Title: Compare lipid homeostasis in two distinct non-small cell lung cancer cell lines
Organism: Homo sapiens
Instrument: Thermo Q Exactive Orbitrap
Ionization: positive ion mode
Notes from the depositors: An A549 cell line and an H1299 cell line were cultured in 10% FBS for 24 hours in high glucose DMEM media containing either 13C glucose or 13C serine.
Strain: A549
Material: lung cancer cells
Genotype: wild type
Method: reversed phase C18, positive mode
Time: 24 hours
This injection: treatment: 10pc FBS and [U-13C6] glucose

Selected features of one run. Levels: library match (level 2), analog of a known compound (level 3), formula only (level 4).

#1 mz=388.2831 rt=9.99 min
60.0435 <24> <C2H6NO+>
67.0542 <100> <C5H7+>
69.0697 <25> <C5H9+>
79.0541 <88> <C6H7+>
81.0697 <66> <C6H9+>
91.0540 <83> <C7H7+>
93.0698 <73> <C7H9+>
95.0854 <55> <C7H11+>
105.0697 <41> <C8H9+>
107.0852 <32> <C8H11+>
119.0852 <34> <C9H11+>
131.0857 <43> <C10H11+>
145.1010 <30> <C11H13+>
388.2827 <44> <precursor>
-> Ion formula probably C24H38NO3+.

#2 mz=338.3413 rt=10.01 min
57.0699 <24> <C4H9+>
69.0697 <29> <C5H9+>
71.0856 <16> <C5H11+>
81.0697 <16> <C6H9+>
83.0852 <29> <C6H11+>
95.0852 <15> <C7H11+>
97.1011 <27> <C7H13+>
109.1010 <11> <C8H13+>
111.1165 <16> <C8H15+>
191.1792 <8>
256.2626 <70> <C16H34NO+ loss of C6H10>
303.3031 <11> <C22H39+ loss of H2O + NH3>
321.3141 <8> <C22H41O+ loss of NH3>
338.3414 <100> <precursor>
-> Ion formula C22H44NO+; adduct and structure open. May be an in-source fragment.

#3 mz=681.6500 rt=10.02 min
59.8912 <3>
77.1082 <3>
83.0315 <3>
100.1118 <37> <C6H14N+>
117.1383 <8> <C6H17N2+>
273.1007 <3>
275.2945 <3>
364.3559 <18> <C24H46NO+>
367.2636 <4>
381.3830 <100> <C24H49N2O+>
461.4634 <3>
645.6274 <56> <C42H81N2O2+ loss of 2 H2O>
-> Ion C42H85N2O4+, likely [M+H]+ of C42H84N2O4; structure open.
Candidates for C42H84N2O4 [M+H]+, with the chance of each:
- CCCCCCC(O)CCCCCCCCCCC(=O)NCCCCCCNC(=O)CCCCCCCCCCC(O)CCCCCC (0.30)
- not listed (0.70)

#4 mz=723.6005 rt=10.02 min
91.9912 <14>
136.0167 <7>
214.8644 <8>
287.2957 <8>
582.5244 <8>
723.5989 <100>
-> Unknown.

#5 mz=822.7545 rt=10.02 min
57.0699 <48> <C4H9+>
71.0855 <42> <C5H11+>
81.0696 <45> <C6H9+>
83.0853 <25> <C6H11+>
95.0853 <48> <C7H11+>
97.1008 <51> <C7H13+>
109.1004 <32> <C8H13+>
121.0786 <26>
307.8643 <27>
368.7523 <29>
523.4685 <47>
549.4843 <100> <C35H65O4+>
551.5003 <39> <C35H67O4+>
696.3550 <35>
-> Level 3: TG 48:1 | C51H96O6 | [M+NH4]+.

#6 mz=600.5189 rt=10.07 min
57.0699 <39> <C4H9+>
67.0541 <14> <C5H7+>
71.0853 <51> <C5H11+>
81.0696 <45> <C6H9+>
85.1010 <27> <C6H13+>
95.0853 <50> <C7H11+>
155.1427 <61> <C10H19O+>
214.0555 <17>
383.3129 <69>
411.3467 <100> <C25H47O4+>
-> triacylglycerol; TG 32:0; C35H66O6; [M+NH4]+.

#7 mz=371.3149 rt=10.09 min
55.0544 <6> <C4H7+>
57.0700 <24> <C4H9+>
71.0855 <27> <C5H11+>
83.0489 <7> <C5H7O+>
91.0572 <12>
101.0595 <56> <C5H9O2+>
111.0439 <70> <C6H7O2+>
129.0544 <100> <C6H9O3+>
147.0651 <43> <C6H11O4+>
185.0830 <4>
206.8967 <4>
268.2632 <8>
285.0091 <9>
305.0742 <4>
-> Level 2: Di(2-ethylhexyl) adipate | C22H42O4 | [M+H]+ | CCCCC(CC)COC(=O)CCCCC(=O)OCC(CC)CCCC Stereochemistry is not determined.

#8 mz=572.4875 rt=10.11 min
57.0700 <40> <C4H9+>
71.0855 <24> <C5H11+>
81.0698 <14> <C6H9+>
85.1009 <14> <C6H13+>
91.9975 <15> <CH2NO4+>
95.0854 <43> <C7H11+>
127.1118 <13> <C8H15O+>
155.1428 <35> <C10H19O+>
302.9857 <12>
383.3138 <100> <C23H43O4+>
403.2752 <11>
411.3444 <17> <C25H47O4+>
551.1827 <12>
-> triacylglycerol; TG 30:0; C33H62O6; [M+NH4]+.
